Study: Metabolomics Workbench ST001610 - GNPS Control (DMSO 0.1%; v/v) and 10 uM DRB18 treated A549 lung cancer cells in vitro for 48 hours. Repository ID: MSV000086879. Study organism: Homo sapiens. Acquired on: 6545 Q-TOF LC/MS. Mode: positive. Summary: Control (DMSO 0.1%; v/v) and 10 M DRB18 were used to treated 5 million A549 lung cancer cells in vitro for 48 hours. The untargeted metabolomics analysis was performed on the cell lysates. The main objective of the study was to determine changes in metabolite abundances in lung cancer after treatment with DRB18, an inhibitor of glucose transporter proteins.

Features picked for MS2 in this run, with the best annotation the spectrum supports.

dict(spectrum="F1", rtS=893, precursorMz=522.3571, precursorCharge="1+", productMz=[81.0691, 86.0966, 95.0855, 104.1066, 121.1021, 131.0856, 184.0732, 185.0754, 385.2748, 522.3538], ab=[71, 65, 47, 601, 43, 44, 850, 64, 1000, 132], ann=["C6H9+", "C5H12N+", "C7H11+", "C5H14NO+", "", "C10H11+", "C5H15NO4P+", "", "C25H37O3+", "C26H53NO7P+ precursor"])
Annotation: lysophosphatidylcholine; LPC 18:1; C26H52NO7P; [M+H]+.

dict(spectrum="F2", rtS=893, precursorMz=522.3571, precursorCharge="1+", productMz=[67.0547, 86.0944, 95.0853, 104.1066, 131.0842, 184.0735, 385.2755, 481.2311, 504.3438, 522.3541], ab=[63, 82, 77, 702, 60, 1000, 955, 65, 61, 162], ann=["C5H7+", "", "C7H11+", "C5H14NO+", "", "C5H15NO4P+", "", "", "C26H51NO6P+ loss of H2O", "C26H53NO7P+ precursor"])
Annotation: Lipid: LPC 18:1 (C26H52NO7P, [M+H]+).

dict(spectrum="F3", rtS=896, precursorMz=448.3433, precursorCharge="1+", productMz=[60.0805, 67.0549, 81.0691, 85.0277, 93.0702, 95.0857, 119.0853, 121.0994, 311.2559, 448.3439], ab=[357, 148, 150, 1000, 113, 238, 646, 132, 188, 674], ann=["C3H10N+", "C5H7+", "C6H9+", "C4H5O2+", "C7H9+", "C7H11+", "C9H11+", "", "", "C27H46NO4+ precursor"])
Annotation: Composition C27H46NO4+; not identified further.

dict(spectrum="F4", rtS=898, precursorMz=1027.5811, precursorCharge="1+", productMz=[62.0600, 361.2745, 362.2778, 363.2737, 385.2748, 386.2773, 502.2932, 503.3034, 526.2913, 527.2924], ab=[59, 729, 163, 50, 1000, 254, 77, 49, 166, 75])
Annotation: Unknown.

dict(spectrum="F5", rtS=899, precursorMz=424.3440, precursorCharge="1+", productMz=[57.0699, 60.0802, 69.0694, 83.0849, 85.0279, 86.0317, 95.0854, 97.1005, 144.1012, 424.3424], ab=[43, 302, 63, 48, 1000, 51, 48, 66, 46, 579], ann=["C4H9+", "C3H10N+", "C5H9+", "C6H11+", "C4H5O2+", "", "C7H11+", "C7H13+", "C7H14NO2+", "C25H46NO4+ precursor"])
Annotation: Composition C25H46NO4+; not identified further.

dict(spectrum="F6", rtS=899, precursorMz=386.3280, precursorCharge="1+", productMz=[60.0804, 85.0283, 95.0825, 386.3247], ab=[218, 1000, 50, 391], ann=["C3H10N+", "C4H5O2+", "", "C22H44NO4+ precursor"])
Annotation: CAR 15:0, C22H43NO4, [M+H]+; acylcarnitine by its class-specific fragments. The spectrum gives chain length, not branching or attachment site.

dict(spectrum="F7", rtS=900, precursorMz=496.3415, precursorCharge="1+", productMz=[86.0967, 104.1070, 105.1084, 184.0734, 185.0791, 478.3265, 496.3380], ab=[91, 851, 70, 1000, 60, 51, 137], ann=["C5H12N+", "C5H14NO+", "", "C5H15NO4P+", "", "", "C24H51NO7P+ precursor"])
Annotation: lysophosphatidylcholine; LPC 16:0; C24H50NO7P; [M+H]+. The spectrum gives chain length, not branching or attachment site.

dict(spectrum="F8", rtS=901, precursorMz=496.3415, precursorCharge="1+", productMz=[86.0975, 104.1068, 105.1113, 184.0737, 185.0777, 478.3267, 496.3398], ab=[115, 731, 44, 1000, 60, 49, 183], ann=["", "C5H14NO+", "", "C5H15NO4P+", "", "", "C24H51NO7P+ precursor"])
Annotation: Lipid: LPC 16:0 (C24H50NO7P, [M+H]+).

dict(spectrum="F9", rtS=904, precursorMz=474.3586, precursorCharge="1+", productMz=[60.0803, 79.0541, 85.0283, 93.0671, 95.0871, 107.0870, 119.0845, 121.0997, 337.2749, 474.3551], ab=[199, 93, 574, 82, 194, 83, 134, 140, 1000, 462], ann=["C3H10N+", "C6H7+", "C4H5O2+", "", "", "", "C9H11+", "", "C21H37O3+", "C29H48NO4+ precursor"])
Annotation: Composition C29H48NO4+; not identified further.

dict(spectrum="F10", rtS=911, precursorMz=412.3425, precursorCharge="1+", productMz=[57.0698, 60.0802, 69.0676, 83.0854, 85.0283, 86.0328, 119.0834, 412.3423], ab=[42, 169, 55, 43, 1000, 44, 49, 469], ann=["C4H9+", "C3H10N+", "", "C6H11+", "C4H5O2+", "", "", "C24H46NO4+ precursor"])
Annotation: Lipid: CAR 17:1 (C24H45NO4, [M+H]+).

dict(spectrum="F11", rtS=919, precursorMz=454.3747, precursorCharge="1+", productMz=[57.0696, 71.0859, 83.0865, 85.1010, 89.0591, 99.1161, 133.0860, 141.1658, 153.0916, 239.1472], ab=[1000, 805, 321, 682, 597, 126, 894, 167, 110, 351], ann=["C4H9+", "C5H11+", "C6H11+", "C6H13+", "C4H9O2+", "C7H15+", "C6H13O3+", "", "C9H13O2+", ""])
Annotation: Likely formula C23H48O7 ([M+NH4]+, ion C23H52NO7+).
Chance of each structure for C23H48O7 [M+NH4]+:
  CCCCCCCCCCOCC(C)OCCOCCOCCOCCOCCO (in silico): 0.17
  other: 0.83

dict(spectrum="F12", rtS=920, precursorMz=400.3438, precursorCharge="1+", productMz=[60.0811, 85.0281, 97.0987, 341.2687, 400.3417], ab=[152, 1000, 49, 101, 335], ann=["C3H10N+", "C4H5O2+", "", "C20H37O4+ loss of C3H9N", "C23H46NO4+ precursor"])
Annotation: acylcarnitine; CAR 16:0; C23H45NO4; [M+H]+.

dict(spectrum="F13", rtS=921, precursorMz=332.3328, precursorCharge="1+", productMz=[55.0523, 58.0651, 91.0546, 92.0594, 95.0819, 240.2686, 241.2719, 332.3318], ab=[25, 64, 580, 30, 23, 153, 24, 1000], ann=["", "C3H8N+", "C7H7+", "", "", "C16H34N+ loss of C7H8", "", "C23H42N+ precursor"])
Annotation: Benzyl-dimethyl-tetradecylammonium, CCCCCCCCCCCCCC[N+](C)(C)Cc1ccccc1 or a close isomer (C23H42N, [M]+).
Chance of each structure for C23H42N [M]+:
  Benzyl-dimethyl-tetradecylammonium, CCCCCCCCCCCCCC[N+](C)(C)Cc1ccccc1: 0.96
  other: 0.04

dict(spectrum="F14", rtS=921, precursorMz=444.3701, precursorCharge="1+", productMz=[60.0804, 83.0826, 85.0283, 86.0294, 103.0368, 144.1012, 145.0492, 444.3689], ab=[136, 61, 1000, 45, 80, 69, 163, 872], ann=["C3H10N+", "", "C4H5O2+", "", "", "C7H14NO2+", "C6H9O4+", "C25H50NO5+ precursor"])
Annotation: Level 3: CAR 18:0;O | C25H49NO5 | [M+H]+.

dict(spectrum="F15", rtS=923, precursorMz=522.3571, precursorCharge="1+", productMz=[86.0948, 104.1066, 184.0739, 185.0762, 385.2742, 481.2337, 482.2368, 504.3413, 522.3555], ab=[81, 767, 1000, 82, 41, 319, 71, 72, 219], ann=["", "C5H14NO+", "C5H15NO4P+", "", "C25H37O3+", "", "", "", "C26H53NO7P+ precursor"])
Annotation: Fragments are those of a lysophosphatidylcholine. Mass fits LPC 18:1, C26H52NO7P, as [M+H]+.

dict(spectrum="F16", rtS=923, precursorMz=522.3571, precursorCharge="1+", productMz=[60.0833, 104.1066, 105.1082, 164.0100, 184.0730, 185.0767, 385.2750, 481.2337, 482.2381, 522.3546], ab=[43, 685, 50, 61, 1000, 54, 57, 238, 56, 160], ann=["", "C5H14NO+", "", "C4H7NO4P+", "C5H15NO4P+", "", "C25H37O3+", "", "", "C26H53NO7P+ precursor"])
Annotation: Lipid: LPC 18:1 (C26H52NO7P, [M+H]+). Double-bond position and branching are not determined.

dict(spectrum="F17", rtS=931, precursorMz=496.3415, precursorCharge="1+", productMz=[86.0962, 89.0597, 104.1070, 105.1107, 184.0730, 185.0744, 496.3387], ab=[110, 54, 679, 47, 1000, 71, 163], ann=["C5H12N+", "", "C5H14NO+", "", "C5H15NO4P+", "", "C24H51NO7P+ precursor"])
Annotation: Level 3: LPC 16:0 | C24H50NO7P | [M+H]+.

dict(spectrum="F18", rtS=931, precursorMz=496.3415, precursorCharge="1+", productMz=[86.0958, 104.1073, 105.1096, 133.0859, 184.0739, 185.0751, 478.3317, 496.3381], ab=[52, 818, 61, 46, 1000, 73, 57, 127], ann=["C5H12N+", "C5H14NO+", "", "", "C5H15NO4P+", "", "", "C24H51NO7P+ precursor"])
Annotation: [M+H]+ of LPC 16:0, C24H50NO7P (rule-based lipid annotation).

dict(spectrum="F19", rtS=934, precursorMz=426.3595, precursorCharge="1+", productMz=[60.0801, 71.0857, 85.0283, 426.3590], ab=[237, 43, 1000, 614], ann=["C3H10N+", "C5H11+", "C4H5O2+", "C25H48NO4+ precursor"])
Annotation: Composition C25H48NO4+; not identified further.

dict(spectrum="F20", rtS=949, precursorMz=452.3743, precursorCharge="1+", productMz=[60.0801, 69.0699, 83.0850, 85.0283, 86.0319, 97.1003, 123.1155, 452.3719], ab=[276, 55, 78, 1000, 112, 76, 40, 583], ann=["C3H10N+", "C5H9+", "C6H11+", "C4H5O2+", "", "C7H13+", "", "C27H50NO4+ precursor"])
Annotation: Composition C27H50NO4+; not identified further.

dict(spectrum="F21", rtS=950, precursorMz=400.3438, precursorCharge="1+", productMz=[60.0806, 85.0282, 86.0323, 341.2661, 400.3437], ab=[217, 1000, 55, 114, 359], ann=["C3H10N+", "C4H5O2+", "", "", "C23H46NO4+ precursor"])
Annotation: Composition C23H46NO4+; not identified further. Likely class: Fatty Acyls.

dict(spectrum="F22", rtS=953, precursorMz=522.3571, precursorCharge="1+", productMz=[86.0955, 89.0596, 104.1074, 105.1089, 184.0733, 185.0758, 339.2935, 463.2236, 481.2301, 522.3515], ab=[92, 81, 748, 49, 1000, 59, 51, 47, 63, 178], ann=["C5H12N+", "", "C5H14NO+", "", "C5H15NO4P+", "", "", "", "", "C26H53NO7P+ precursor"])
Annotation: Lipid: LPC 18:1 (C26H52NO7P, [M+H]+).

dict(spectrum="F23", rtS=954, precursorMz=522.3571, precursorCharge="1+", productMz=[60.0821, 86.0965, 104.1067, 184.0739, 185.0770, 481.2306, 504.3408, 522.3608], ab=[45, 51, 575, 1000, 81, 61, 66, 119], ann=["", "C5H12N+", "C5H14NO+", "C5H15NO4P+", "", "", "", "C26H53NO7P+ precursor"])
Annotation: lysophosphatidylcholine; LPC 18:1; C26H52NO7P; [M+H]+.

dict(spectrum="F24", rtS=954, precursorMz=440.4104, precursorCharge="1+", productMz=[57.0693, 62.0597, 85.0652, 102.0908, 184.1694, 283.2633, 300.2905, 340.3217, 341.3231, 440.4099], ab=[77, 309, 134, 90, 81, 172, 240, 1000, 142, 958], ann=["C4H9+", "C2H8NO+", "C5H9O+", "C5H12NO+", "C11H22NO+", "C18H35O2+", "C18H38NO2+", "C21H42NO2+", "", "C27H54NO3+ precursor"])
Annotation: Likely formula C27H53NO3 ([M+H]+, ion C27H54NO3+).
Chance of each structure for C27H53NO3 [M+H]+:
  CCCCCCCCCCCCCCCC(=O)OCCN1C(C)(C)CC(O)CC1(C)C (in silico): 0.20
  other: 0.80

dict(spectrum="F25", rtS=959, precursorMz=482.4062, precursorCharge="1+", productMz=[57.0692, 71.0846, 83.0842, 85.1016, 89.0590, 125.1306, 133.0858, 177.1106, 195.1241, 283.1776], ab=[472, 331, 118, 321, 1000, 102, 779, 155, 125, 156], ann=["C4H9+", "C5H11+", "", "C6H13+", "", "", "", "", "", ""])
Annotation: Likely formula C25H52O7 ([M+NH4]+, ion C25H56NO7+).
Chance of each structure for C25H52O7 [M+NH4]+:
  CCCCCCCCCCCCCOCCOCCOCCOCCOCCOCCO: 0.30
  CC(C)CCCCCCCCCCOCCOCCOCCOCCOCCOCCO: 0.11
  other: 0.59

dict(spectrum="F26", rtS=961, precursorMz=496.3415, precursorCharge="1+", productMz=[85.0295, 86.0957, 89.0597, 104.1075, 105.1082, 184.0739, 185.0761, 478.3287, 496.3404], ab=[44, 65, 42, 760, 56, 1000, 64, 89, 146], ann=["", "C5H12N+", "", "C5H14NO+", "", "C5H15NO4P+", "", "C24H49NO6P+ loss of H2O", "C24H51NO7P+ precursor"])
Annotation: Lipid: LPC 16:0 (C24H50NO7P, [M+H]+).

dict(spectrum="F27", rtS=961, precursorMz=496.3415, precursorCharge="1+", productMz=[86.0972, 89.0595, 104.1075, 184.0737, 185.0771, 478.3280, 496.3341], ab=[58, 40, 842, 1000, 99, 91, 145], ann=["C5H12N+", "", "C5H14NO+", "C5H15NO4P+", "", "C24H49NO6P+ loss of H2O", "C24H51NO7P+ precursor"])
Annotation: LPC 16:0, C24H50NO7P, [M+H]+; lysophosphatidylcholine by its class-specific fragments.

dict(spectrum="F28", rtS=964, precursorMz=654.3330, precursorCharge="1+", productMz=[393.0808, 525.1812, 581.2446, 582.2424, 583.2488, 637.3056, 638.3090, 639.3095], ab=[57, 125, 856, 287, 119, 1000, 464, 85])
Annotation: No confident match or formula.

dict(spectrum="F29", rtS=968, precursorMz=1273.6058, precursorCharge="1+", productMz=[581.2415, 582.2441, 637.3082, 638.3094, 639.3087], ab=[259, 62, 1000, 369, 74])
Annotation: Unknown.

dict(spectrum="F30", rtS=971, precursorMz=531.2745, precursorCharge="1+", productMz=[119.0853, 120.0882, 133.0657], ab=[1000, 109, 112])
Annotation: Not annotated.

dict(spectrum="F31", rtS=979, precursorMz=570.4575, precursorCharge="1+", productMz=[87.0442, 89.0600, 90.0634, 104.1020, 133.0860, 177.1114, 178.1118, 371.2260, 372.2331], ab=[46, 1000, 87, 51, 898, 194, 46, 133, 49], ann=["C4H7O2+", "C4H9O2+", "", "", "C6H13O3+", "C8H17O4+", "", "C16H35O9+", ""])
Annotation: Likely formula C29H60O9 ([M+NH4]+, ion C29H64NO9+).
Chance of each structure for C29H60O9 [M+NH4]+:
  CCCCCCCCCCCC(C)OCCOCCOCCOCCOCCOCCOCCOCCO: 0.26
  CCCCCCCCCCCCCOCCOCCOCCOCCOCCOCCOCCOCCO: 0.14
  CCCCCCCCCCC(CC)OCCOCCOCCOCCOCCOCCOCCOCCO (in silico): 0.04
  CCCCCCC(CCCCCC)OCCOCCOCCOCCOCCOCCOCCOCCO (in silico): 0.03
  other: 0.53

dict(spectrum="F32", rtS=984, precursorMz=522.3571, precursorCharge="1+", productMz=[86.0967, 89.0599, 104.1069, 105.1105, 133.0866, 177.1110, 184.0740, 185.0769, 327.2002, 522.3542], ab=[77, 446, 1000, 63, 451, 113, 986, 161, 122, 179], ann=["C5H12N+", "", "C5H14NO+", "", "", "", "C5H15NO4P+", "", "", "C26H53NO7P+ precursor"])
Annotation: Fragments are those of a lysophosphatidylcholine. Mass fits LPC 18:1, C26H52NO7P, as [M+H]+. Double-bond position and branching are not determined.

dict(spectrum="F33", rtS=984, precursorMz=522.3571, precursorCharge="1+", productMz=[86.0954, 89.0593, 104.1068, 105.1104, 133.0860, 177.1114, 184.0732, 185.0768, 327.2046, 522.3528], ab=[66, 218, 846, 93, 422, 70, 1000, 76, 168, 154], ann=["", "", "C5H14NO+", "", "", "", "C5H15NO4P+", "", "", "C26H53NO7P+ precursor"])
Annotation: Fragments are those of a lysophosphatidylcholine. Mass fits LPC 18:1, C26H52NO7P, as [M+H]+.

dict(spectrum="F34", rtS=984, precursorMz=518.3226, precursorCharge="1+", productMz=[86.0961, 104.1071, 105.1099, 146.9825, 184.0731, 313.2780, 459.2497, 460.2528, 518.3196], ab=[147, 1000, 62, 151, 320, 60, 457, 92, 87], ann=["C5H12N+", "C5H14NO+", "", "C2H5NaO4P+", "", "", "C21H41NaO7P+ loss of C3H9N", "", "C24H50NNaO7P+ precursor"])
Annotation: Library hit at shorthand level: LPC 16:0 | C24H50NO7P | [M+Na]+.

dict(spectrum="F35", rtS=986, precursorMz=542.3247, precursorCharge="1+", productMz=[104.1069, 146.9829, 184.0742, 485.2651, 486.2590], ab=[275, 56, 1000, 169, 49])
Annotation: No confident match or formula.

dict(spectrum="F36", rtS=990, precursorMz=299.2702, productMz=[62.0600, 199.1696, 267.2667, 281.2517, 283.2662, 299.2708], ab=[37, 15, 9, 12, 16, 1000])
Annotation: Unassigned.

dict(spectrum="F37", rtS=992, precursorMz=496.3415, precursorCharge="1+", productMz=[86.0966, 104.1070, 105.1105, 184.0736, 478.3314, 496.3401], ab=[78, 811, 50, 1000, 64, 161], ann=["C5H12N+", "C5H14NO+", "", "C5H15NO4P+", "", "C24H51NO7P+ precursor"])
Annotation: Lipid: LPC 16:0 (C24H50NO7P, [M+H]+). The spectrum gives chain length, not branching or attachment site.

dict(spectrum="F38", rtS=992, precursorMz=496.3415, precursorCharge="1+", productMz=[86.0959, 104.1067, 105.1087, 184.0737, 185.0762, 478.3307, 496.3384], ab=[80, 845, 60, 1000, 99, 68, 199], ann=["C5H12N+", "C5H14NO+", "", "C5H15NO4P+", "", "C24H49NO6P+ loss of H2O", "C24H51NO7P+ precursor"])
Annotation: [M+H]+ of LPC 16:0, C24H50NO7P (rule-based lipid annotation).
